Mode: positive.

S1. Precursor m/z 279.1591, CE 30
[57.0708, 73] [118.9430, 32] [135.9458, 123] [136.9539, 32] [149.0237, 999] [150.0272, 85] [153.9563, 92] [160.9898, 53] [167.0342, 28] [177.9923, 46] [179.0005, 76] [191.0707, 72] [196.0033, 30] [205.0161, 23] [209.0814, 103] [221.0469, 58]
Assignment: Ion C16H23O4+, likely [M+H]+ of C16H22O4; structure open. It comes off at 2747 s.
Ranked candidates for C16H22O4 [M+H]+: Dibutyl phthalate, CCCCOC(=O)c1ccccc1C(=O)OCCCC: 0.30; Diisobutyl phthalate, CC(C)COC(=O)c1ccccc1C(=O)OCC(C)C: 0.09; other: 0.61
Annotated peaks: 209.0814 C11H13O4+ (C5H10 lost); 191.0707 C11H11O3+ (C5H12O lost); 149.0237 C8H5O3+ (C8H18O lost); 57.0708 C4H9+

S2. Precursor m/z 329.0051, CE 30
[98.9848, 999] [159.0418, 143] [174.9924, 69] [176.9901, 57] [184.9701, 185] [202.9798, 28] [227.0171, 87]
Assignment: Unassigned. It comes off at 2725 s.

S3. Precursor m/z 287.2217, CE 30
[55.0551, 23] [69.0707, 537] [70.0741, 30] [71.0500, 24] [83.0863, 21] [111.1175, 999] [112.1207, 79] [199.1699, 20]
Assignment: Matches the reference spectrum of 2,2,4-Trimethyl-1,3-pentadienol diisobutyrate. Formula C16H30O4, ion [M+H]+, structure C(C)(C)C(=O)OCC(C)(C)C(OC(=O)C(C)C)C(C)C. It comes off at 2743 s.
Annotated peaks: 111.1175 C8H15+ (C8H16O4 lost); 71.0500 C4H7O+ from *C(=O)C(C)C; 69.0707 C5H9+; 55.0551 C4H7+

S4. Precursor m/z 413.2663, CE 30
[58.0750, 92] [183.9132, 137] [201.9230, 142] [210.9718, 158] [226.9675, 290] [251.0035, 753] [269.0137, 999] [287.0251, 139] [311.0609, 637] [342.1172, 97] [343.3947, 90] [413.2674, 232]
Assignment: Not annotated. It comes off at 2700 s.

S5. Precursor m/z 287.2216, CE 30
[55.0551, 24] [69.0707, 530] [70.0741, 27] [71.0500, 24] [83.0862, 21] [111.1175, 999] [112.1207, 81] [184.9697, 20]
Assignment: C16H30O4, seen as [M+H]+. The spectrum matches 2,2,4-Trimethyl-1,3-pentadienol diisobutyrate, C(OC(=O)C(C)C)C(C)(C)C(OC(=O)C(C)C)C(C)C (MSI level 2). A positional isomer or stereoisomer could give the same spectrum. It comes off at 2709 s.
Annotated peaks: 111.1175 C8H15+ (C8H16O4 lost); 71.0500 C4H7O+ from *C(=O)C(C)C; 69.0707 C5H9+; 55.0551 C4H7+

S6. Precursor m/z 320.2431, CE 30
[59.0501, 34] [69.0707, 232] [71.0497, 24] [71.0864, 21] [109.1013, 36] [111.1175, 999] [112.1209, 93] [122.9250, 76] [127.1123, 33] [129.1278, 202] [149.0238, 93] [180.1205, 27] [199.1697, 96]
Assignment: Ion C16H34NO5+, likely [M+NH4]+ of C16H30O5; structure open. It comes off at 2716 s.
Annotated peaks: 199.1697 C12H23O2+ (C4H11NO3 lost); 129.1278 C8H17O+ (C8H17NO4 lost); 111.1175 C8H15+; 69.0707 C5H9+

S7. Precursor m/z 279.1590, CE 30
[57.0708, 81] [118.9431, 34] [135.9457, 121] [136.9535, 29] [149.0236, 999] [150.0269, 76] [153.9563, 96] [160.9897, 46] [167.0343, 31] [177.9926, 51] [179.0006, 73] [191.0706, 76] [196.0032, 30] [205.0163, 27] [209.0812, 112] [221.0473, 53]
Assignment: Ion C16H23O4+, likely [M+H]+ of C16H22O4; structure open. It comes off at 2730 s.
Ranked candidates for C16H22O4 [M+H]+: Dibutyl phthalate, CCCCOC(=O)c1ccccc1C(=O)OCCCC: 0.30; Diisobutyl phthalate, CC(C)COC(=O)c1ccccc1C(=O)OCC(C)C: 0.09; other: 0.61
Annotated peaks: 209.0812 C11H13O4+ (C5H10 lost); 191.0706 C11H11O3+ (C5H12O lost); 149.0236 C8H5O3+ (C8H18O lost); 57.0708 C4H9+

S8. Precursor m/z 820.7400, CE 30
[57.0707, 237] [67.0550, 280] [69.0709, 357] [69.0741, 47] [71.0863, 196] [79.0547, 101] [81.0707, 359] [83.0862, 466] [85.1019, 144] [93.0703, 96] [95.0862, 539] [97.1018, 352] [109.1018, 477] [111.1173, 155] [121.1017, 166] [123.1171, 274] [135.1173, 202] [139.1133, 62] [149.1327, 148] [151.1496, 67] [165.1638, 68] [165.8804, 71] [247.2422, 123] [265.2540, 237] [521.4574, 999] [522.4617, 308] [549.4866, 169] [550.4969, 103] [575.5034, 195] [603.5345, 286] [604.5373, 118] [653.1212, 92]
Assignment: Level 3: TG 48:2 | C51H94O6 | [M+NH4]+. Sum composition; the individual chains are not resolved. It comes off at 2745 s.
Annotated peaks: 575.5034 C37H67O4+; 521.4574 C33H61O4+; 265.2540 C18H33O+; 247.2422 C18H31+; 165.1638 C12H21+; 149.1327 C11H17+; 135.1173 C10H15+; 123.1171 C9H15+; 121.1017 C9H13+; 111.1173 C8H15+; 109.1018 C8H13+; 97.1018 C7H13+; 95.0862 C7H11+; 93.0703 C7H9+; 85.1019 C6H13+; 83.0862 C6H11+; 81.0707 C6H9+; 79.0547 C6H7+; 71.0863 C5H11+; 69.0709 C5H9+; 67.0550 C5H7+; 57.0707 C4H9+

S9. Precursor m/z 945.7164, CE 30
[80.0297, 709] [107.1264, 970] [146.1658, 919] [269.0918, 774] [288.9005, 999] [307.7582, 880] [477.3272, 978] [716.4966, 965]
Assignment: No confident match or formula. It comes off at 2741 s.

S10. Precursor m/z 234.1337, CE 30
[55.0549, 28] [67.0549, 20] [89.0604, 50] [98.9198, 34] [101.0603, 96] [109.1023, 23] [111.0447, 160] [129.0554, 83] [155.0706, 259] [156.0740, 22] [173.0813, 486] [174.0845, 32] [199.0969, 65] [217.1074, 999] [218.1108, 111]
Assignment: Composition C10H20NO5+; not identified further. It comes off at 2743 s.
Annotated peaks: 217.1074 C10H17O5+ (NH3 lost); 199.0969 C10H15O4+ (H2O + NH3 lost); 173.0813 C8H13O4+ (C2H7NO lost); 155.0706 C8H11O3+ (C2H9NO2 lost); 129.0554 C6H9O3+ (C4H11NO2 lost); 111.0447 C6H7O2+ (C4H13NO3 lost); 101.0603 C5H9O2+ (C5H11NO3 lost); 89.0604 C4H9O2+ (C6H11NO3 lost)

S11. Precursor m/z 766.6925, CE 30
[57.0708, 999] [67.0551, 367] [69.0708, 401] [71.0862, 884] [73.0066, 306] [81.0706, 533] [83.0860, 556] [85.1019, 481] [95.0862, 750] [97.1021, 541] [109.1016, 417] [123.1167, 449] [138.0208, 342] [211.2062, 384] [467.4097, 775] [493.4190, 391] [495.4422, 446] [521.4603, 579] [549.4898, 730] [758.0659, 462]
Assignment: [M+NH4]+ of TG 44:1, C47H88O6 (rule-based lipid annotation). It comes off at 2700 s.
Annotated peaks: 549.4898 C35H65O4+; 495.4422 C31H59O4+; 467.4097 C29H55O4+; 211.2062 C14H27O+; 123.1167 C9H15+; 109.1016 C8H13+; 97.1021 C7H13+; 95.0862 C7H11+; 85.1019 C6H13+; 83.0860 C6H11+; 81.0706 C6H9+; 71.0862 C5H11+; 69.0708 C5H9+; 67.0551 C5H7+; 57.0708 C4H9+

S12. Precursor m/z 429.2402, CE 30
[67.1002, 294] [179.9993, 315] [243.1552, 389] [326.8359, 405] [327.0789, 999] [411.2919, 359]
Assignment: Not annotated. It comes off at 2736 s.

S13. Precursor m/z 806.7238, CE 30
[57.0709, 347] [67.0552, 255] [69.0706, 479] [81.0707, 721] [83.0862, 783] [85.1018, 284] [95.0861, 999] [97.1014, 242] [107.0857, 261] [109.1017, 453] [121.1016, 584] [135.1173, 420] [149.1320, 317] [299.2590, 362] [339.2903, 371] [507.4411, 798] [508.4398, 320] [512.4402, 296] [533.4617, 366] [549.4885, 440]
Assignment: Tentative composition C50H96NO6+. It comes off at 2741 s.
Annotated peaks: 549.4885 C35H65O4+; 507.4411 C32H59O4+; 339.2903 C21H39O3+; 299.2590 C18H35O3+; 149.1320 C11H17+; 135.1173 C10H15+; 121.1016 C9H13+; 109.1017 C8H13+; 107.0857 C8H11+; 97.1014 C7H13+; 95.0861 C7H11+; 85.1018 C6H13+; 83.0862 C6H11+; 81.0707 C6H9+; 69.0706 C5H9+; 67.0552 C5H7+; 57.0709 C4H9+

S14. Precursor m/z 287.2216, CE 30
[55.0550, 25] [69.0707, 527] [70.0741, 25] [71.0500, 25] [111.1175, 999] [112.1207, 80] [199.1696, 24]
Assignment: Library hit: 2,2,4-Trimethyl-1,3-pentadienol diisobutyrate; C16H30O4; [M+H]+; CC(C)C(=O)OCC(C)(C)C(OC(=O)C(C)C)C(C)C. It comes off at 2726 s.
Annotated peaks: 111.1175 C8H15+ (C8H16O4 lost); 71.0500 C4H7O+ from *C(=O)C(C)C; 69.0707 C5H9+; 55.0550 C4H7+

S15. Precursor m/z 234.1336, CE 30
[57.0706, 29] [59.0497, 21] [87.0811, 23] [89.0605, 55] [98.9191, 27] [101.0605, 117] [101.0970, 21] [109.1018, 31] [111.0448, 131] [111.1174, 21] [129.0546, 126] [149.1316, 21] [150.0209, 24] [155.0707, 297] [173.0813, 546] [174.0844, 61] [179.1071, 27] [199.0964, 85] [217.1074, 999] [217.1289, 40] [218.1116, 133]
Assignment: Composition C10H20NO5+; not identified further. It comes off at 2708 s.
Annotated peaks: 217.1074 C10H17O5+ (NH3 lost); 199.0964 C10H15O4+ (H2O + NH3 lost); 173.0813 C8H13O4+ (C2H7NO lost); 155.0707 C8H11O3+ (C2H9NO2 lost); 129.0546 C6H9O3+ (C4H11NO2 lost); 111.0448 C6H7O2+ (C4H13NO3 lost); 101.0605 C5H9O2+ (C5H11NO3 lost); 89.0605 C4H9O2+ (C6H11NO3 lost)

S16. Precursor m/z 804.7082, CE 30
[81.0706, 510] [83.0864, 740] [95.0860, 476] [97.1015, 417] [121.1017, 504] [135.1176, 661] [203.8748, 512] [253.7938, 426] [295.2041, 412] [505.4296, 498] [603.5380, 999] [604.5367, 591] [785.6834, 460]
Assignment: Tentative composition C50H94NO6+. It comes off at 2707 s.
Annotated peaks: 603.5380 C39H71O4+; 135.1176 C10H15+; 121.1017 C9H13+; 97.1015 C7H13+; 95.0860 C7H11+; 83.0864 C6H11+; 81.0706 C6H9+

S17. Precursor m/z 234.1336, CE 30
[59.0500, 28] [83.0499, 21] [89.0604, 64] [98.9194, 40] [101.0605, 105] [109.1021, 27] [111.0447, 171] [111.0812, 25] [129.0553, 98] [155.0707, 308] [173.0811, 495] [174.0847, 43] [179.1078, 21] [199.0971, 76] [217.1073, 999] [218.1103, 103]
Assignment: Composition C10H20NO5+; not identified further. It comes off at 2725 s.
Annotated peaks: 217.1073 C10H17O5+ (NH3 lost); 199.0971 C10H15O4+ (H2O + NH3 lost); 173.0811 C8H13O4+ (C2H7NO lost); 155.0707 C8H11O3+ (C2H9NO2 lost); 129.0553 C6H9O3+ (C4H11NO2 lost); 111.0447 C6H7O2+ (C4H13NO3 lost); 101.0605 C5H9O2+ (C5H11NO3 lost); 89.0604 C4H9O2+ (C6H11NO3 lost)

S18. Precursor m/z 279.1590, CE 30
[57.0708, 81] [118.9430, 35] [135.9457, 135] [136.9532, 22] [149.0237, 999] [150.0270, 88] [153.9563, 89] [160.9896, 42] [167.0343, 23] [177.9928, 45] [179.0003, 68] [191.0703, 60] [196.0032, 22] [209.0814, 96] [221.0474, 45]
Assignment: Ion C16H23O4+, likely [M+H]+ of C16H22O4; structure open. It comes off at 2714 s.
Ranked candidates for C16H22O4 [M+H]+: Dibutyl phthalate, CCCCOC(=O)c1ccccc1C(=O)OCCCC: 0.30; Diisobutyl phthalate, CC(C)COC(=O)c1ccccc1C(=O)OCC(C)C: 0.09; other: 0.61
Annotated peaks: 209.0814 C11H13O4+ (C5H10 lost); 191.0703 C11H11O3+ (C5H12O lost); 149.0237 C8H5O3+ (C8H18O lost); 57.0708 C4H9+

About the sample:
Species named by the depositors: Reticulitermes speratus
Mass spectrometer: Q Exactive
Sample metadata: sex: female; tissue: Secondary queen midgut content; isolate: SQMC_MT548; organism: Reticulitermes speratus
